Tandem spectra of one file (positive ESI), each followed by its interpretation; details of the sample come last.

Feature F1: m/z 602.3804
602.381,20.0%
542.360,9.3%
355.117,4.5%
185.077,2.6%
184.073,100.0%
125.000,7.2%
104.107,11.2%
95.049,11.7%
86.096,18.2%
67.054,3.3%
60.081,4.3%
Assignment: C31H57NO8P+; most likely C31H56NO8P as [M+H]+. No structure assigned. Class: Glycerophospholipids. Estimated probability 0.94. RT = 5.9 min.
Peaks:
60.081 C3H10N+
86.096 C5H12N+
95.049 C6H7O+
104.107 C5H14NO+
125.000 C2H6O4P+
184.073 C5H15NO4P+
542.360 C29H53NO6P+ (C2H4O2 lost)
602.381 C31H57NO8P+ precursor

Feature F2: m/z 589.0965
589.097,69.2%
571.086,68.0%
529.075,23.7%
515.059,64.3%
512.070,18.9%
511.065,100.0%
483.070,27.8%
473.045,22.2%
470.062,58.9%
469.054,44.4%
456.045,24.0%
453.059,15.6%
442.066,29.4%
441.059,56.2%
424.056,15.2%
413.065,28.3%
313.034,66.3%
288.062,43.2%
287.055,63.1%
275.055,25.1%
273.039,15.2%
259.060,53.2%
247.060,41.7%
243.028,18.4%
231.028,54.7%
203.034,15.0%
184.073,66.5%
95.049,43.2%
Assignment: Precursor ion composition C30H21O13+; no structure assigned. RT = 5.9 min.
Peaks:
95.049 C6H7O+
203.034 C11H7O4+
231.028 C12H7O5+
243.028 C13H7O5+
247.060 C13H11O5+
259.060 C14H11O5+
273.039 C14H9O6+
275.055 C14H11O6+
287.055 C15H11O6+
288.062 C15H12O6+•
313.034 C16H9O7+
413.065 C24H13O7+
441.059 C25H13O8+
470.062 C26H14O9+•
483.070 C27H15O9+
511.065 C28H15O10+ (C2H6O3 lost)
515.059 C27H15O11+ (C3H6O2 lost)
529.075 C28H17O11+ (C2H4O2 lost)
571.086 C30H19O12+ (H2O lost)
589.097 C30H21O13+ precursor

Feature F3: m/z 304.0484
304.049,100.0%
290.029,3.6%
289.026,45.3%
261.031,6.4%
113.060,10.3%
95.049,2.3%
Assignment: Not annotated. RT = 5.9 min

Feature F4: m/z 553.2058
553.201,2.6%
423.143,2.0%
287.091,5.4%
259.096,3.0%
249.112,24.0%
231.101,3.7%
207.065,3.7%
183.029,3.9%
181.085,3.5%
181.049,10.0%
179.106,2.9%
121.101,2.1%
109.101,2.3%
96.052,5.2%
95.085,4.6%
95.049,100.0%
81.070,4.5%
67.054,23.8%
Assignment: Ion formula C30H33O10+; adduct and structure open. Estimated probability 1.00. RT = 5.8 min.
Peaks:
67.054 C5H7+
81.070 C6H9+
95.049 C6H7O+
95.085 C7H11+
181.049 C9H9O4+
249.112 C14H17O4+
287.091 C16H15O5+
553.201 C30H33O10+ precursor

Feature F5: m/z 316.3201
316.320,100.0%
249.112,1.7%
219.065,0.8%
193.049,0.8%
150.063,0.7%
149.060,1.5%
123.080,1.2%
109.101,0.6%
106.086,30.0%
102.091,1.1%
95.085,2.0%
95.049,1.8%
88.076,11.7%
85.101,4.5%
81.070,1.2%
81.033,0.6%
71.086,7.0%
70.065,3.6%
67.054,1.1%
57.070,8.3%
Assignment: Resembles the [M+H]+ spectrum of Lauryldiethanolamine (CCCCCCCCCCCCN(CCO)CCO, m/z 274.2741); the precursor differs by +C3H6. Likely C19H41NO2, observed as [M+H]+. Treat the relationship as a lead only. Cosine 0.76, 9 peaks. RT = 6.1 min.
Peaks:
57.070 C4H9+
70.065 C4H8N+
71.086 C5H11+
85.101 C6H13+
88.076 C4H10NO+
102.091 C5H12NO+
106.086 C4H12NO2+
316.320 C19H42NO2+ precursor

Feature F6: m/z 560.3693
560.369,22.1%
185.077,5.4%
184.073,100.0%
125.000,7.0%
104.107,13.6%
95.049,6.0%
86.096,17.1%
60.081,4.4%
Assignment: Fragments are those of a lysophosphatidylcholine. Mass fits LPC 21:3, C29H54NO7P, as [M+H]+. RT = 6.0 min.
Peaks:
60.081 C3H10N+
86.096 C5H12N+
95.049 C6H7O+
104.107 C5H14NO+
125.000 C2H6O4P+
184.073 C5H15NO4P+
560.369 C29H55NO7P+ precursor

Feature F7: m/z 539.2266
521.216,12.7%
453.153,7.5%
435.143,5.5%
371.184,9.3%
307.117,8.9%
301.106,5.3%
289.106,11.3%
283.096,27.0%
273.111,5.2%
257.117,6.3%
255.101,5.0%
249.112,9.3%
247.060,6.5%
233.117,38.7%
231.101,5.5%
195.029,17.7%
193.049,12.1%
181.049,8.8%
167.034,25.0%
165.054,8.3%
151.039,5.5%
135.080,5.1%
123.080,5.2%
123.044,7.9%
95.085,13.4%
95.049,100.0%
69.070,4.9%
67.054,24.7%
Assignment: Ion formula C30H35O9+; adduct and structure open. Estimated probability 1.00. RT = 5.8 min.
Peaks:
67.054 C5H7+
69.070 C5H9+
95.049 C6H7O+
95.085 C7H11+
123.044 C7H7O2+
123.080 C8H11O+
135.080 C9H11O+
151.039 C8H7O3+
165.054 C9H9O3+
167.034 C8H7O4+
181.049 C9H9O4+
193.049 C10H9O4+
195.029 C9H7O5+
231.101 C14H15O3+
233.117 C14H17O3+
247.060 C13H11O5+
249.112 C14H17O4+
255.101 C16H15O3+
257.117 C16H17O3+
273.111 C16H17O4+
283.096 C17H15O4+
289.106 C16H17O5+
301.106 C17H17O5+
307.117 C16H19O6+
371.184 C22H27O5+
435.143 C25H23O7+
453.153 C25H25O8+ (C5H10O lost)
521.216 C30H33O8+ (H2O lost)

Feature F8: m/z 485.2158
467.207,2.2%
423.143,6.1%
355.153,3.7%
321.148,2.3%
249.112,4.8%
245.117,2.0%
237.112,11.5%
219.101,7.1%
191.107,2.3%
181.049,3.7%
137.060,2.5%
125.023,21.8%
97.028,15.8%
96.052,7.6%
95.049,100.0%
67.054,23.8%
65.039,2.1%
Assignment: Ion formula C27H33O8+; adduct and structure open. Estimated probability 0.99. RT = 6.0 min.
Peaks:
67.054 C5H7+
95.049 C6H7O+
97.028 C5H5O2+
125.023 C6H5O3+
219.101 C13H15O3+
237.112 C13H17O4+
249.112 C14H17O4+
423.143 C24H23O7+ (C3H10O lost)

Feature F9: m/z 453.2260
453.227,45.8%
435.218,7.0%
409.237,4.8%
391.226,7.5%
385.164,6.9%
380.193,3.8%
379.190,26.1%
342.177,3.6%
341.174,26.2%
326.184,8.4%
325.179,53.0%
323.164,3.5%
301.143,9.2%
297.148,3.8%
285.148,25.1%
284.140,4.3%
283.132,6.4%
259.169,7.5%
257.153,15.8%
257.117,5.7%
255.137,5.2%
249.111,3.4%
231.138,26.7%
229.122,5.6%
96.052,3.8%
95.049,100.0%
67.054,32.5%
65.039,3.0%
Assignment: Ion formula C27H33O6+; adduct and structure open. Estimated probability 0.94. RT = 5.8 min.
Peaks:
67.054 C5H7+
95.049 C6H7O+
229.122 C15H17O2+
231.138 C15H19O2+
255.137 C17H19O2+
257.117 C16H17O3+
257.153 C17H21O2+
259.169 C17H23O2+
283.132 C18H19O3+
285.148 C18H21O3+
301.143 C18H21O4+
325.179 C21H25O3+
341.174 C21H25O4+
379.190 C24H27O4+ (C3H6O2 lost)
385.164 C22H25O6+ (C5H8 lost)
391.226 C26H31O3+ (CH2O3 lost)
409.237 C26H33O4+ (CO2 lost)
453.227 C27H33O6+ precursor

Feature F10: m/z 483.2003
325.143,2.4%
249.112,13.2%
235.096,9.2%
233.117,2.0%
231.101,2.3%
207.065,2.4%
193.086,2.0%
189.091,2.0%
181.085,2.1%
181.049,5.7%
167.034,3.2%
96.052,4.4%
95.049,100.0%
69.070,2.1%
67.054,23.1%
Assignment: Ion formula C27H31O8+; adduct and structure open. Estimated probability 0.98. RT = 6.1 min.
Peaks:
67.054 C5H7+
95.049 C6H7O+
181.049 C9H9O4+
235.096 C13H15O4+
249.112 C14H17O4+

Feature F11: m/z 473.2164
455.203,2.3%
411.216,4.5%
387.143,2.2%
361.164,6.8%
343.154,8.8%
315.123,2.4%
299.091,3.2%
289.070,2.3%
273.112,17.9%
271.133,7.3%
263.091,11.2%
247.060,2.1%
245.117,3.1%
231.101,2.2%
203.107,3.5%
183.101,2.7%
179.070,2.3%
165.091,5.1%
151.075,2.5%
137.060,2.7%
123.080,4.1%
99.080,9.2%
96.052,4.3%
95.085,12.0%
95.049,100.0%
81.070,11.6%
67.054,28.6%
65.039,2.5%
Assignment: Best ion formula, uncertain: C26H33O8+. Estimated probability 0.65. RT = 6.0 min.
Peaks:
67.054 C5H7+
81.070 C6H9+
95.049 C6H7O+
95.085 C7H11+
99.080 C6H11O+
123.080 C8H11O+
165.091 C10H13O2+
263.091 C14H15O5+
271.133 C17H19O3+
273.112 C16H17O4+
343.154 C20H23O5+
361.164 C20H25O6+
411.216 C25H31O5+ (CH2O3 lost)

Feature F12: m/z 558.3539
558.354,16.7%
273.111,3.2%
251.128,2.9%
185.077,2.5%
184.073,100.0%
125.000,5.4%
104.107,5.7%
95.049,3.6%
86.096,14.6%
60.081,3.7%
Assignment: Level 3: LPC 21:4 | C29H52NO7P | [M+H]+. RT = 5.8 min.
Peaks:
86.096 C5H12N+
104.107 C5H14NO+
125.000 C2H6O4P+
184.073 C5H15NO4P+
558.354 C29H53NO7P+ precursor

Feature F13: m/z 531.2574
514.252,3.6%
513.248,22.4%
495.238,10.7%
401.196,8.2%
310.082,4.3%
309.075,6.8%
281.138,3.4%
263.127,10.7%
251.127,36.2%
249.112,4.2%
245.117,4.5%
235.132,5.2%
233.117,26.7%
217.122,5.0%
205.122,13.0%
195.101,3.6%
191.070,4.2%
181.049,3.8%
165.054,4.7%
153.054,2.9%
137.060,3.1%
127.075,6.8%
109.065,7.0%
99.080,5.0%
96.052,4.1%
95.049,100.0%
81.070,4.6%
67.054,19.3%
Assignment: Ion formula C29H39O9+; adduct and structure open. Estimated probability 0.99. RT = 5.8 min.
Peaks:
67.054 C5H7+
81.070 C6H9+
95.049 C6H7O+
99.080 C6H11O+
109.065 C7H9O+
127.075 C7H11O2+
165.054 C9H9O3+
191.070 C11H11O3+
205.122 C13H17O2+
217.122 C14H17O2+
233.117 C14H17O3+
235.132 C14H19O3+
245.117 C15H17O3+
249.112 C14H17O4+
251.127 C14H19O4+
263.127 C15H19O4+
401.196 C23H29O6+
495.238 C29H35O7+ (2 H2O lost)
513.248 C29H37O8+ (H2O lost)

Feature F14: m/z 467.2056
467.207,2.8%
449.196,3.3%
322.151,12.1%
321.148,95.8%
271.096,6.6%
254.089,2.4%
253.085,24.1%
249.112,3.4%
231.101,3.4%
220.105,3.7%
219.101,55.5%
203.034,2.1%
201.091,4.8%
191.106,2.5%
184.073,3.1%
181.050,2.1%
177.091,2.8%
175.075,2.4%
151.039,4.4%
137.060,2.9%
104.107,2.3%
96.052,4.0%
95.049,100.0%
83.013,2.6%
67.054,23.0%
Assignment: Best ion formula, uncertain: C27H31O7+. Estimated probability 0.78. RT = 5.9 min.
Peaks:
67.054 C5H7+
95.049 C6H7O+
151.039 C8H7O3+
201.091 C13H13O2+
219.101 C13H15O3+
253.085 C16H13O3+
271.096 C16H15O4+
321.148 C21H21O3+
467.207 C27H31O7+ precursor

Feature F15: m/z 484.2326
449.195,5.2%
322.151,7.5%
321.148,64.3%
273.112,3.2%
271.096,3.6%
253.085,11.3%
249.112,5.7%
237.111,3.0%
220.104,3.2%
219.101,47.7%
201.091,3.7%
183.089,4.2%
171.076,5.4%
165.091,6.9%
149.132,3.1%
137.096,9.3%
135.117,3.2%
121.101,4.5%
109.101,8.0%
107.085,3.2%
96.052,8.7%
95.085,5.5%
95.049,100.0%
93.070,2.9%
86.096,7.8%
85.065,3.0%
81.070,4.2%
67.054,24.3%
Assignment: C27H34NO7+; most likely C27H30O7 as [M+NH4]+. No structure assigned. Estimated probability 0.95. RT = 5.9 min.
Peaks:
67.054 C5H7+
81.070 C6H9+
95.049 C6H7O+
95.085 C7H11+
109.101 C8H13+
121.101 C9H13+
137.096 C9H13O+
165.091 C10H13O2+
219.101 C13H15O3+
249.112 C14H17O4+
253.085 C16H13O3+
321.148 C21H21O3+
449.195 C27H29O6+ (H2O + NH3 lost)

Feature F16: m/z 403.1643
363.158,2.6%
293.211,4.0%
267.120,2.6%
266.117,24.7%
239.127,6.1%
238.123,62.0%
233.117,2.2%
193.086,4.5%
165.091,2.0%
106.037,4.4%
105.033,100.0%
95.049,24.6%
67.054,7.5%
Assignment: C24H23N2O4+; most likely C24H22N2O4 as [M+H]+. No structure assigned. Estimated probability 0.95. RT = 5.9 min.
Peaks:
67.054 C5H7+
95.049 C6H7O+
105.033 C7H5O+
193.086 C11H13O3+
238.123 C16H16NO+
266.117 C17H16NO2+

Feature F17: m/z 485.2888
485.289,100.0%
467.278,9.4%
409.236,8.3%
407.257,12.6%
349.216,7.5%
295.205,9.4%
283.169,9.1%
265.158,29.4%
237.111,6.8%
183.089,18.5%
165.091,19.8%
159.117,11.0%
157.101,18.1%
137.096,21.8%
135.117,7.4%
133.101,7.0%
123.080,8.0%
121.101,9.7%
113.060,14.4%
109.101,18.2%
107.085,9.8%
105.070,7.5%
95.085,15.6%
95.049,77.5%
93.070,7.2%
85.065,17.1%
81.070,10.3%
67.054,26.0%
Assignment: Ion formula C29H41O6+; adduct and structure open. Estimated probability 1.00. RT = 5.8 min.
Peaks:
67.054 C5H7+
81.070 C6H9+
85.065 C5H9O+
93.070 C7H9+
95.049 C6H7O+
95.085 C7H11+
105.070 C8H9+
107.085 C8H11+
109.101 C8H13+
113.060 C6H9O2+
121.101 C9H13+
123.080 C8H11O+
133.101 C10H13+
135.117 C10H15+
137.096 C9H13O+
157.101 C12H13+
159.117 C12H15+
165.091 C10H13O2+
237.111 C13H17O4+
265.158 C19H21O+
283.169 C19H23O2+
295.205 C21H27O+
349.216 C24H29O2+
407.257 C27H35O3+ (C2H6O3 lost)
409.236 C26H33O4+ (C3H8O2 lost)
467.278 C29H39O5+ (H2O lost)
485.289 C29H41O6+ precursor

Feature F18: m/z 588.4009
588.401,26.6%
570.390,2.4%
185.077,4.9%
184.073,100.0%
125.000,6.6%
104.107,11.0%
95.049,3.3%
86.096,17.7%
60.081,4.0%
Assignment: lysophosphatidylcholine; LPC 23:3; C31H58NO7P; [M+H]+. The chain is known only by its carbons and double bonds. RT = 6.0 min.
Peaks:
60.081 C3H10N+
86.096 C5H12N+
104.107 C5H14NO+
125.000 C2H6O4P+
184.073 C5H15NO4P+
588.401 C31H59NO7P+ precursor

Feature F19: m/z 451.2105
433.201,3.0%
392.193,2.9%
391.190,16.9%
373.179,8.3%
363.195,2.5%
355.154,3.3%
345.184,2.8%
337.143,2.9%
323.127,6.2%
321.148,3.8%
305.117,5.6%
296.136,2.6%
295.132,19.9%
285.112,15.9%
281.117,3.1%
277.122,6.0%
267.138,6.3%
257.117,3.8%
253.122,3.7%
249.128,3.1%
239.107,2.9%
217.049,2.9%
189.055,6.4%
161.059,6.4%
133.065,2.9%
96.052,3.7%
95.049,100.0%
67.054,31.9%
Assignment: Ion formula C27H31O6+; adduct and structure open. Estimated probability 1.00. RT = 6.0 min.
Peaks:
67.054 C5H7+
95.049 C6H7O+
161.059 C10H9O2+
189.055 C11H9O3+
267.138 C18H19O2+
277.122 C19H17O2+
285.112 C17H17O4+
295.132 C19H19O3+
305.117 C20H17O3+
323.127 C20H19O4+
373.179 C25H25O3+ (C2H6O3 lost)
391.190 C25H27O4+ (C2H4O2 lost)

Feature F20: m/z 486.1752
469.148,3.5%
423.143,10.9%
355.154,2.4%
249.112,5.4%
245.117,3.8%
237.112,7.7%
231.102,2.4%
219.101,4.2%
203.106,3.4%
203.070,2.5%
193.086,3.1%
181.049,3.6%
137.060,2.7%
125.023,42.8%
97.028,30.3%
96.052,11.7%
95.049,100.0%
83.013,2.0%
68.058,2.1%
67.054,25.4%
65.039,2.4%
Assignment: C25H28NO9+; most likely C25H24O9 as [M+NH4]+. No structure assigned. Estimated probability 0.98. RT = 6.1 min.
Peaks:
67.054 C5H7+
95.049 C6H7O+
97.028 C5H5O2+
125.023 C6H5O3+
219.101 C13H15O3+
237.112 C13H17O4+
249.112 C14H17O4+
423.143 C24H23O7+ (CH5NO2 lost)

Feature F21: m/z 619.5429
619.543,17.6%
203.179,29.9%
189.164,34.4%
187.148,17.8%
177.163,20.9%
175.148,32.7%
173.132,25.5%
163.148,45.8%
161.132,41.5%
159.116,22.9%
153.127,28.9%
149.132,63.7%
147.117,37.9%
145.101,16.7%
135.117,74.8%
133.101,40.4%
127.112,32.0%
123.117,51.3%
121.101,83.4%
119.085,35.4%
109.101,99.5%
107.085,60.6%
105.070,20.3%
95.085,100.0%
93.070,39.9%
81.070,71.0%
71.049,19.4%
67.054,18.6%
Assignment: Precursor ion composition C43H71O2+; no structure assigned. RT = 5.8 min.
Peaks:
67.054 C5H7+
71.049 C4H7O+
81.070 C6H9+
93.070 C7H9+
95.085 C7H11+
105.070 C8H9+
107.085 C8H11+
109.101 C8H13+
119.085 C9H11+
121.101 C9H13+
123.117 C9H15+
127.112 C8H15O+
133.101 C10H13+
135.117 C10H15+
145.101 C11H13+
147.117 C11H15+
149.132 C11H17+
153.127 C10H17O+
159.116 C12H15+
161.132 C12H17+
163.148 C12H19+
173.132 C13H17+
175.148 C13H19+
177.163 C13H21+
187.148 C14H19+
189.164 C14H21+
203.179 C15H23+
619.543 C43H71O2+ precursor

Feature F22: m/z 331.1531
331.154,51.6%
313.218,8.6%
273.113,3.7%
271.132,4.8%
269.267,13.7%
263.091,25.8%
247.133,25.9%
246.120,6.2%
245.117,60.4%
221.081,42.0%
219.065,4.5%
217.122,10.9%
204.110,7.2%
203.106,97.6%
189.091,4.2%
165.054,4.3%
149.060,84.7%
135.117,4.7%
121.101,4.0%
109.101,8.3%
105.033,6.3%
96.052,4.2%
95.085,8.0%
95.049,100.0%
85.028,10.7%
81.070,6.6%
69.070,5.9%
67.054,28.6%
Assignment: Ion formula C19H23O5+; adduct and structure open. Estimated probability 1.00. RT = 6.0 min.
Peaks:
67.054 C5H7+
69.070 C5H9+
81.070 C6H9+
85.028 C4H5O2+
95.049 C6H7O+
95.085 C7H11+
105.033 C7H5O+
109.101 C8H13+
121.101 C9H13+
135.117 C10H15+
149.060 C9H9O2+
165.054 C9H9O3+
189.091 C12H13O2+
203.106 C13H15O2+
217.122 C14H17O2+
219.065 C12H11O4+
221.081 C12H13O4+
245.117 C15H17O3+ (C4H6O2 lost)
247.133 C15H19O3+ (C4H4O2 lost)
263.091 C14H15O5+ (C5H8 lost)
271.132 C17H19O3+ (C2H4O2 lost)
331.154 C19H23O5+ precursor

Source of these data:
Species named by the depositors: Alternaria
Mass spectrometer: Q Exactive
Preparation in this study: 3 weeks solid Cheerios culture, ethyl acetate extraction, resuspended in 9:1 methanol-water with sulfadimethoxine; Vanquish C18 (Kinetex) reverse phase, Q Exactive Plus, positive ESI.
Sample: extract: ethyl acetate; method: C18 reverse phase, positive ESI, Q Exactive; time: 3 weeks; material: fungal culture extract
Dataset: Chemical and Genetic Fungal Diversity
